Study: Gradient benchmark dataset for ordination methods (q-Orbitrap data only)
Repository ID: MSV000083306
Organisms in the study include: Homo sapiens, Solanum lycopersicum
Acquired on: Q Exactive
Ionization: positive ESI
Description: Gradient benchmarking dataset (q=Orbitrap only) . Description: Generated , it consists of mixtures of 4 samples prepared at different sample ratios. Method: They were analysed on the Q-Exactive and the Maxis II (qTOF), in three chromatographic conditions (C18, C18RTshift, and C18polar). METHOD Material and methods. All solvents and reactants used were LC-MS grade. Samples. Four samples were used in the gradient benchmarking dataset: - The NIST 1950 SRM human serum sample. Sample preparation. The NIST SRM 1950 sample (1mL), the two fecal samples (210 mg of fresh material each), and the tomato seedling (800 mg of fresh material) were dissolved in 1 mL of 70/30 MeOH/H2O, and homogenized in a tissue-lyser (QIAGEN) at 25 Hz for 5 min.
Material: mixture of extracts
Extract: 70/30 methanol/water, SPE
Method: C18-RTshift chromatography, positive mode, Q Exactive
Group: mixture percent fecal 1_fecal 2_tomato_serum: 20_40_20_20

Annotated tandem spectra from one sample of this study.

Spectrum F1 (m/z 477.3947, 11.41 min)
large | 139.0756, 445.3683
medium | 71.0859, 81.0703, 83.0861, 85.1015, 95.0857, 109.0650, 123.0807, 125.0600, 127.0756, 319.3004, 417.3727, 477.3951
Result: The ion is C30H53O4+.
Peak formulas, by exact mass: m/z 71.0859 C5H11+; m/z 81.0703 C6H9+; m/z 83.0861 C6H11+; m/z 85.1015 C6H13+; m/z 95.0857 C7H11+; m/z 109.0650 C7H9O+; m/z 123.0807 C8H11O+; m/z 125.0600 C7H9O2+; m/z 127.0756 C7H11O2+; m/z 139.0756 C8H11O2+; m/z 319.3004 C22H39O+ (C8H14O3 lost); m/z 417.3727 C28H49O2+ (C2H4O2 lost); m/z 445.3683 C29H49O3+ (CH4O lost); m/z 477.3951 precursor

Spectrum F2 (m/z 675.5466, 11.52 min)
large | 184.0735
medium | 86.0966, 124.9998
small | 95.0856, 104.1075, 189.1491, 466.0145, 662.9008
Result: Fragments are those of a sphingomyelin. Mass fits SM 32:1;O2, C37H75N2O6P, as [M+H]+. Sum composition; the individual chains are not resolved.
Peak formulas, by exact mass: m/z 86.0966 C5H12N+; m/z 124.9998 C2H6O4P+; m/z 184.0735 C5H15NO4P+

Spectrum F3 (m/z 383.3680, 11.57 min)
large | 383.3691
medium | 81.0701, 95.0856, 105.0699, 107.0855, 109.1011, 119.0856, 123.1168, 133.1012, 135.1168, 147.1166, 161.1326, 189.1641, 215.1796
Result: The ion is C28H47+. Class: Steroids and steroid derivatives.
Chance of each structure: Campesterol, CC(C)C(C)CCC(C)C1CCC2C3CC=C4CC(O)CCC4(C)C3CCC12C as [M+H-H2O]+ (0.26); 6alpha-hydroxycampestanol, CC(C)C(C)CCC(C)C1CCC2C3CC(O)C4CC(O)CCC4(C)C3CCC12C as [M+H-2H2O]+ (0.04); not listed (0.70)
Peak formulas, by exact mass: m/z 81.0701 C6H9+; m/z 95.0856 C7H11+; m/z 105.0699 C8H9+; m/z 107.0855 C8H11+; m/z 109.1011 C8H13+; m/z 119.0856 C9H11+; m/z 123.1168 C9H15+; m/z 147.1166 C11H15+; m/z 161.1326 C12H17+; m/z 189.1641 C14H21+ (C14H26 lost); m/z 215.1796 C16H23+ (C12H24 lost); m/z 383.3691 precursor

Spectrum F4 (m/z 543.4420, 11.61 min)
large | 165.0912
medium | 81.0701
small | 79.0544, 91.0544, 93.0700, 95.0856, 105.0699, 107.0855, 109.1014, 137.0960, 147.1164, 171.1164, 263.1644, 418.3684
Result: Tentative composition C35H59O4+.
Peak formulas, by exact mass: m/z 79.0544 C6H7+; m/z 81.0701 C6H9+; m/z 93.0700 C7H9+; m/z 95.0856 C7H11+; m/z 105.0699 C8H9+; m/z 109.1014 C8H13+; m/z 137.0960 C9H13O+; m/z 147.1164 C11H15+; m/z 165.0912 C10H13O2+

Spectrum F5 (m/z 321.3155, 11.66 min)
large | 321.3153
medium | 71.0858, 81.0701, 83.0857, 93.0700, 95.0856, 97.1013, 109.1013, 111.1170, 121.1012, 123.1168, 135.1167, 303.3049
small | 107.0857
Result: The ion is C22H41O+. Class: Fatty Acyls.
Peak formulas, by exact mass: m/z 71.0858 C5H11+; m/z 81.0701 C6H9+; m/z 83.0857 C6H11+; m/z 93.0700 C7H9+; m/z 95.0856 C7H11+; m/z 97.1013 C7H13+; m/z 107.0857 C8H11+; m/z 109.1013 C8H13+; m/z 111.1170 C8H15+; m/z 123.1168 C9H15+ (C13H26O lost); m/z 303.3049 C22H39+ (H2O lost); m/z 321.3153 precursor

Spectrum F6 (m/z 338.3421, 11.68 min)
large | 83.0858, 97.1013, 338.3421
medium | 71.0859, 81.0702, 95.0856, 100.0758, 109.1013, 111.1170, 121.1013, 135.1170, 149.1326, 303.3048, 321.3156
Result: The ion is C22H44NO+. Class: Fatty Acyls. Possibly formed in the source.
Peak formulas, by exact mass: m/z 71.0859 C5H11+; m/z 81.0702 C6H9+; m/z 83.0858 C6H11+; m/z 95.0856 C7H11+; m/z 97.1013 C7H13+; m/z 100.0758 C5H10NO+; m/z 109.1013 C8H13+; m/z 111.1170 C8H15+; m/z 149.1326 C11H17+ (C11H27NO lost); m/z 303.3048 C22H39+ (H2O + NH3 lost); m/z 321.3156 C22H41O+ (NH3 lost); m/z 338.3421 precursor

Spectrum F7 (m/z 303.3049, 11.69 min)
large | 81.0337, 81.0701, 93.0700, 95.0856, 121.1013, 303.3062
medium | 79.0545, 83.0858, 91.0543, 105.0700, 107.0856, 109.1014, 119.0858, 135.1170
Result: The ion is C22H39+. Possibly formed in the source.
Peak formulas, by exact mass: m/z 79.0545 C6H7+; m/z 81.0701 C6H9+; m/z 83.0858 C6H11+; m/z 91.0543 C7H7+; m/z 93.0700 C7H9+; m/z 95.0856 C7H11+; m/z 105.0700 C8H9+ (C14H30 lost); m/z 107.0856 C8H11+ (C14H28 lost); m/z 109.1014 C8H13+ (C14H26 lost); m/z 119.0858 C9H11+ (C13H28 lost); m/z 303.3062 precursor

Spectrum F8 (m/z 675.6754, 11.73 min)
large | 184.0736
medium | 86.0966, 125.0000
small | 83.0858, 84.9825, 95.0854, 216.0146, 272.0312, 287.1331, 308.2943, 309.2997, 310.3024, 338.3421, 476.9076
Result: Unassigned.

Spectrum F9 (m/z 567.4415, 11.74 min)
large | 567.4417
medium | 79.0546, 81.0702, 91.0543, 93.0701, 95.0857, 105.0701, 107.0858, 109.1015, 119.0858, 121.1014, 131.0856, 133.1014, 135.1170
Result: The ion is C37H59O4+.
Peak formulas, by exact mass: m/z 79.0546 C6H7+; m/z 81.0702 C6H9+; m/z 91.0543 C7H7+; m/z 93.0701 C7H9+; m/z 95.0857 C7H11+; m/z 105.0701 C8H9+; m/z 107.0858 C8H11+; m/z 109.1015 C8H13+; m/z 119.0858 C9H11+; m/z 131.0856 C10H11+; m/z 567.4417 precursor

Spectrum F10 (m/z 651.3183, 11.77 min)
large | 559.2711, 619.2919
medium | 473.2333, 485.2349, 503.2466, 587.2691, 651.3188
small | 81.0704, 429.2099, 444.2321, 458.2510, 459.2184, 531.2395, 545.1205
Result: Likely formula C38H42N4O6 ([M+H]+, ion C38H43N4O6+). Class: Tetrapyrroles and derivatives.
Peak formulas, by exact mass: m/z 81.0704 C6H9+; m/z 444.2321 C32H30NO+; m/z 485.2349 C32H29N4O+ (C6H14O5 lost); m/z 531.2395 C33H31N4O3+ (C5H12O3 lost); m/z 559.2711 C35H35N4O3+ (C3H8O3 lost); m/z 619.2919 C37H39N4O5+ (CH4O lost); m/z 651.3188 precursor

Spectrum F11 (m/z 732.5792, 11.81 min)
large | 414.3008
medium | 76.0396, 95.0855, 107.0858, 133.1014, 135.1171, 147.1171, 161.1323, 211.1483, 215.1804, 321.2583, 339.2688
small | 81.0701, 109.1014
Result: Likely formula C44H77NO7 ([M+H]+, ion C44H78NO7+).
Chance of each structure for C44H77NO7 [M+H]+: CCCCCCC(O)CCCCCCCCCCC(=O)OC1CCC2(C)C(CCC3C2CC(O)C2(C)C(C(C)CCC(=O)NCC(=O)O)CCC32)C1 (in silico) (0.22); not listed (0.78)
Peak formulas, by exact mass: m/z 76.0396 C2H6NO2+; m/z 81.0701 C6H9+; m/z 95.0855 C7H11+; m/z 107.0858 C8H11+; m/z 109.1014 C8H13+; m/z 147.1171 C11H15+; m/z 161.1323 C12H17+; m/z 211.1483 C16H19+; m/z 215.1804 C16H23+; m/z 321.2583 C24H33+; m/z 339.2688 C24H35O+; m/z 414.3008 C26H40NO3+

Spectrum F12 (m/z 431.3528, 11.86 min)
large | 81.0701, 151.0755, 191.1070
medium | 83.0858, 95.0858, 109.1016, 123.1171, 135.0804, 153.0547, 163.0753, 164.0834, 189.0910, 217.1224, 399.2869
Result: Not annotated.

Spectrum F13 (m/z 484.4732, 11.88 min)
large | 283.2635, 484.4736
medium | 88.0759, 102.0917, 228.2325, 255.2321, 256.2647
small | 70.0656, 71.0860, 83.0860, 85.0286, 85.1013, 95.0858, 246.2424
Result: Tentative composition C30H62NO3+.
Peak formulas, by exact mass: m/z 70.0656 C4H8N+; m/z 71.0860 C5H11+; m/z 83.0860 C6H11+; m/z 85.0286 C4H5O2+; m/z 85.1013 C6H13+; m/z 88.0759 C4H10NO+; m/z 95.0858 C7H11+; m/z 102.0917 C5H12NO+; m/z 228.2325 C14H30NO+; m/z 246.2424 C14H32NO2+; m/z 255.2321 C16H31O2+; m/z 256.2647 C16H34NO+; m/z 283.2635 C18H35O2+; m/z 484.4736 precursor

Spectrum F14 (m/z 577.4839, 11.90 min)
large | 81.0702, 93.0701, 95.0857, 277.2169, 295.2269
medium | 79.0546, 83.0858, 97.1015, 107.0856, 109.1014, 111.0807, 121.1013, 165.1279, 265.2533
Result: Tentative composition C36H65O5+.
Peak formulas, by exact mass: m/z 79.0546 C6H7+; m/z 81.0702 C6H9+; m/z 83.0858 C6H11+; m/z 93.0701 C7H9+; m/z 95.0857 C7H11+; m/z 97.1015 C7H13+; m/z 107.0856 C8H11+; m/z 109.1014 C8H13+; m/z 111.0807 C7H11O+; m/z 165.1279 C11H17O+; m/z 265.2533 C18H33O+; m/z 277.2169 C18H29O2+; m/z 295.2269 C18H31O3+

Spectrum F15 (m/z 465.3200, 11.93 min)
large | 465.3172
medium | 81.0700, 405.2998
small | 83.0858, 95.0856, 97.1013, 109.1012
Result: Likely formula C25H46O6 ([M+Na]+, ion C25H46NaO6+).
Chance of each structure for C25H46O6 [M+Na]+: CCCCCCCCCCCCCCCCC(OC(C)=O)C(COC(C)=O)OC(C)=O (in silico) (0.09); not listed (0.91)
Peak formulas, by exact mass: m/z 81.0700 C6H9+; m/z 83.0858 C6H11+; m/z 95.0856 C7H11+; m/z 97.1013 C7H13+; m/z 109.1012 C8H13+; m/z 405.2998 C25H41O4+ (H5NaO2 lost); m/z 465.3172 precursor

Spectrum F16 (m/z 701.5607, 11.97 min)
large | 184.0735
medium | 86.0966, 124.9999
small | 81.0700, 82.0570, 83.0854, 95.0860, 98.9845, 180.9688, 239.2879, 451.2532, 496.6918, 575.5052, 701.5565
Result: Level 3: SM 34:2;O2 | C39H77N2O6P | [M+H]+.
Peak formulas, by exact mass: m/z 86.0966 C5H12N+; m/z 124.9999 C2H6O4P+; m/z 184.0735 C5H15NO4P+; m/z 701.5565 precursor

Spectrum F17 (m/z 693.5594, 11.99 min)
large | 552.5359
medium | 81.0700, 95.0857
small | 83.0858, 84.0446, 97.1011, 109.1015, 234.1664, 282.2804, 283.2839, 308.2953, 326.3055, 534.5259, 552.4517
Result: Likely formula C37H77N2O7P ([M+H]+, ion C37H78N2O7P+). Class: Organic phosphoric acids and derivatives.
Peak formulas, by exact mass: m/z 81.0700 C6H9+; m/z 84.0446 C4H6NO+; m/z 95.0857 C7H11+; m/z 97.1011 C7H13+; m/z 109.1015 C8H13+; m/z 282.2804 C18H36NO+; m/z 308.2953 C20H38NO+; m/z 326.3055 C20H40NO2+; m/z 534.5259 C35H68NO2+ (C2H10NO5P lost); m/z 552.5359 C35H70NO3+ (C2H8NO4P lost)

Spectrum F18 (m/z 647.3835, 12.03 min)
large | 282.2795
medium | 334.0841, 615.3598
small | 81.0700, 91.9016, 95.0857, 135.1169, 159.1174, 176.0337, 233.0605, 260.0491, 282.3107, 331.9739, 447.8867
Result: Unassigned.

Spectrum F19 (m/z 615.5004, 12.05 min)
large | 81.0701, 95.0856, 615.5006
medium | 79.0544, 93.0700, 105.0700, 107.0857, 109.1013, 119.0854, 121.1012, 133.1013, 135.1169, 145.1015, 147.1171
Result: The ion is C39H67O5+. Class: Glycerolipids.
Peak formulas, by exact mass: m/z 79.0544 C6H7+; m/z 81.0701 C6H9+; m/z 93.0700 C7H9+; m/z 95.0856 C7H11+; m/z 105.0700 C8H9+; m/z 107.0857 C8H11+; m/z 109.1013 C8H13+; m/z 119.0854 C9H11+; m/z 145.1015 C11H13+; m/z 147.1171 C11H15+; m/z 615.5006 precursor

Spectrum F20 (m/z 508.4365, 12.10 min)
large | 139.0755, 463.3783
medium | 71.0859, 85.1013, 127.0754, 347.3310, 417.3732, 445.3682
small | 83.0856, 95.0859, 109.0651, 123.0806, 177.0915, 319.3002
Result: Tentative composition C31H58NO4+.
Peak formulas, by exact mass: m/z 71.0859 C5H11+; m/z 83.0856 C6H11+; m/z 85.1013 C6H13+; m/z 95.0859 C7H11+; m/z 109.0651 C7H9O+; m/z 123.0806 C8H11O+; m/z 127.0754 C7H11O2+; m/z 139.0755 C8H11O2+; m/z 177.0915 C11H13O2+; m/z 319.3002 C22H39O+ (C9H19NO3 lost); m/z 347.3310 C24H43O+ (C7H15NO3 lost); m/z 417.3732 C28H49O2+ (C3H9NO2 lost); m/z 445.3682 C29H49O3+ (C2H9NO lost); m/z 463.3783 C29H51O4+ (C2H7N lost)

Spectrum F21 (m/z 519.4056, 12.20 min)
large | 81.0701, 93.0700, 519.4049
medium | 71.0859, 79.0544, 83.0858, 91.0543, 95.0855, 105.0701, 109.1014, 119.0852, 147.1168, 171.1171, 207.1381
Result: Tentative composition C32H55O5+.
Peak formulas, by exact mass: m/z 71.0859 C5H11+; m/z 79.0544 C6H7+; m/z 81.0701 C6H9+; m/z 83.0858 C6H11+; m/z 91.0543 C7H7+; m/z 93.0700 C7H9+; m/z 95.0855 C7H11+; m/z 105.0701 C8H9+; m/z 109.1014 C8H13+; m/z 119.0852 C9H11+; m/z 147.1168 C11H15+; m/z 171.1171 C13H15+; m/z 207.1381 C13H19O2+; m/z 519.4049 precursor

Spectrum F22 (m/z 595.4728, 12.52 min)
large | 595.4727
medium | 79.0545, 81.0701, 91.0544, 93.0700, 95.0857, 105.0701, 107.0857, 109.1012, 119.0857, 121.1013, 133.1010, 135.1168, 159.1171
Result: The ion is C39H63O4+. Class: Glycerolipids.
Peak formulas, by exact mass: m/z 79.0545 C6H7+; m/z 81.0701 C6H9+; m/z 91.0544 C7H7+; m/z 93.0700 C7H9+; m/z 95.0857 C7H11+; m/z 105.0701 C8H9+; m/z 107.0857 C8H11+; m/z 109.1012 C8H13+; m/z 119.0857 C9H11+; m/z 159.1171 C12H15+; m/z 595.4727 precursor

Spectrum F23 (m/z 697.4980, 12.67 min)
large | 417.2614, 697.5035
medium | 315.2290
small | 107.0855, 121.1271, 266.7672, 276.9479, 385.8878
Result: Unassigned.

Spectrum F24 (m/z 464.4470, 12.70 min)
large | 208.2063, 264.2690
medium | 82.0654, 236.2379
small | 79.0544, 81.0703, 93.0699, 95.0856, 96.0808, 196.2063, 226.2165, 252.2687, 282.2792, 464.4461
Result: Fragments are those of a ceramide. Mass fits Cer 30:1;O2, C30H59NO3, as [M+H-H2O]+.
Peak formulas, by exact mass: m/z 79.0544 C6H7+; m/z 81.0703 C6H9+; m/z 82.0654 C5H8N+; m/z 93.0699 C7H9+; m/z 95.0856 C7H11+; m/z 96.0808 C6H10N+; m/z 196.2063 C13H26N+; m/z 208.2063 C14H26N+; m/z 226.2165 C14H28NO+; m/z 236.2379 C16H30N+; m/z 252.2687 C17H34N+; m/z 264.2690 C18H34N+; m/z 282.2792 C18H36NO+ (C12H22O lost); m/z 464.4461 precursor

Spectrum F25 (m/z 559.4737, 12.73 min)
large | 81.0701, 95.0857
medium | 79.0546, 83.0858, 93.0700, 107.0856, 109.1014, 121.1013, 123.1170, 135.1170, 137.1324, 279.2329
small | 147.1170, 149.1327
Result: Tentative composition C36H63O4+.
Peak formulas, by exact mass: m/z 79.0546 C6H7+; m/z 81.0701 C6H9+; m/z 83.0858 C6H11+; m/z 93.0700 C7H9+; m/z 95.0857 C7H11+; m/z 107.0856 C8H11+; m/z 109.1014 C8H13+; m/z 123.1170 C9H15+; m/z 137.1324 C10H17+; m/z 147.1170 C11H15+; m/z 149.1327 C11H17+; m/z 279.2329 C18H31O2+

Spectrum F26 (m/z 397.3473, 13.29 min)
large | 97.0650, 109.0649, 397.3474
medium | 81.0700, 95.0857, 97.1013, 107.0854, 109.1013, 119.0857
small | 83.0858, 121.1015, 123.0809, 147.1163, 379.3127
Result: Likely formula C28H44O ([M+H]+, ion C28H45O+). Class: Steroids and steroid derivatives.
Chance of each structure for C28H44O [M+H]+: Ergosta-4,24(28)-dien-3-one, C=C(CCC(C)C1CCC2C3CCC4=CC(=O)CCC4(C)C3CCC12C)C(C)C (0.30); CCC(C=CCC1CCC2C3CCC4=CC(=O)CCC4(C)C3CCC12C)C(C)C (0.04); not listed (0.66)
Peak formulas, by exact mass: m/z 81.0700 C6H9+; m/z 83.0858 C6H11+; m/z 95.0857 C7H11+; m/z 97.0650 C6H9O+; m/z 97.1013 C7H13+; m/z 107.0854 C8H11+; m/z 109.0649 C7H9O+; m/z 109.1013 C8H13+; m/z 119.0857 C9H11+; m/z 123.0809 C8H11O+; m/z 147.1163 C11H15+; m/z 397.3474 precursor

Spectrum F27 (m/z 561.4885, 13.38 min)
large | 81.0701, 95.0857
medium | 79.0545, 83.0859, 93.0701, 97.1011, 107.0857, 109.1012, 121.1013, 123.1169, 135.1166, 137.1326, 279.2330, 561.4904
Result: The ion is C36H65O4+. Class: Fatty Acyls.
Peak formulas, by exact mass: m/z 79.0545 C6H7+; m/z 81.0701 C6H9+; m/z 83.0859 C6H11+; m/z 93.0701 C7H9+; m/z 95.0857 C7H11+; m/z 97.1011 C7H13+; m/z 107.0857 C8H11+; m/z 109.1012 C8H13+; m/z 123.1169 C9H15+; m/z 137.1326 C10H17+; m/z 279.2330 C18H31O2+; m/z 561.4904 precursor

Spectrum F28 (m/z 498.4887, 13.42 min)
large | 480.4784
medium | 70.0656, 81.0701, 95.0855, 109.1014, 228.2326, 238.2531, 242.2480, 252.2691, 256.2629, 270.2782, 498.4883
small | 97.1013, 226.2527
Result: Likely formula C31H63NO3 ([M+H]+, ion C31H64NO3+). Class: Sphingolipids.
Peak formulas, by exact mass: m/z 70.0656 C4H8N+; m/z 81.0701 C6H9+; m/z 95.0855 C7H11+; m/z 97.1013 C7H13+; m/z 109.1014 C8H13+; m/z 226.2527 C15H32N+; m/z 228.2326 C14H30NO+; m/z 238.2531 C16H32N+; m/z 242.2480 C15H32NO+; m/z 252.2691 C17H34N+; m/z 256.2629 C16H34NO+; m/z 480.4784 C31H62NO2+ (H2O lost); m/z 498.4883 precursor

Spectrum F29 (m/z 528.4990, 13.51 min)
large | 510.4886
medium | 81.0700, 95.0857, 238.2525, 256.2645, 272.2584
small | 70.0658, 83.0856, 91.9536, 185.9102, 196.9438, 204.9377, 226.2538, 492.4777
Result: Likely formula C32H65NO4 ([M+H]+, ion C32H66NO4+). Class: Sphingolipids.
Peak formulas, by exact mass: m/z 70.0658 C4H8N+; m/z 81.0700 C6H9+; m/z 83.0856 C6H11+; m/z 95.0857 C7H11+; m/z 226.2538 C15H32N+; m/z 238.2525 C16H32N+; m/z 256.2645 C16H34NO+; m/z 272.2584 C16H34NO2+; m/z 492.4777 C32H62NO2+ (2 H2O lost); m/z 510.4886 C32H64NO3+ (H2O lost)

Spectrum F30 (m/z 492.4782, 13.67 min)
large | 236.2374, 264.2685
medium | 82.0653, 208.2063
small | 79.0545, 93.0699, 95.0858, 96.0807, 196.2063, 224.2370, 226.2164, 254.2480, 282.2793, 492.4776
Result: Level 3: Cer 32:1;O2 | C32H63NO3 | [M+H-H2O]+. Sum composition; the individual chains are not resolved.
Peak formulas, by exact mass: m/z 79.0545 C6H7+; m/z 82.0653 C5H8N+; m/z 93.0699 C7H9+; m/z 95.0858 C7H11+; m/z 96.0807 C6H10N+; m/z 196.2063 C13H26N+; m/z 208.2063 C14H26N+; m/z 224.2370 C15H30N+; m/z 226.2164 C14H28NO+; m/z 236.2374 C16H30N+; m/z 254.2480 C16H32NO+; m/z 264.2685 C18H34N+; m/z 282.2793 C18H36NO+; m/z 492.4776 precursor

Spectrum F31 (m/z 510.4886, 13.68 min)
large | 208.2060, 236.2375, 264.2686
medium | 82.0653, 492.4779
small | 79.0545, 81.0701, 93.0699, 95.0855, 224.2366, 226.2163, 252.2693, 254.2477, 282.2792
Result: Level 3: Cer 32:1;O2 | C32H63NO3 | [M+H]+. Sum composition; the individual chains are not resolved.
Peak formulas, by exact mass: m/z 79.0545 C6H7+; m/z 81.0701 C6H9+; m/z 82.0653 C5H8N+; m/z 93.0699 C7H9+; m/z 95.0855 C7H11+; m/z 208.2060 C14H26N+; m/z 224.2366 C15H30N+; m/z 226.2163 C14H28NO+; m/z 236.2375 C16H30N+; m/z 252.2693 C17H34N+; m/z 254.2477 C16H32NO+; m/z 264.2686 C18H34N+; m/z 282.2792 C18H36NO+; m/z 492.4779 C32H62NO2+ (H2O lost)

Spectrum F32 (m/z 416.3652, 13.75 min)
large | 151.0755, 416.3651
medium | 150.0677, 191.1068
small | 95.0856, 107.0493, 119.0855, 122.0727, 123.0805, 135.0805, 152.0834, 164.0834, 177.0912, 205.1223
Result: Not annotated.

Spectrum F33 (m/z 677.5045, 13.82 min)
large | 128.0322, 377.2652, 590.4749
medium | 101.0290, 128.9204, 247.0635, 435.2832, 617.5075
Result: Unknown.
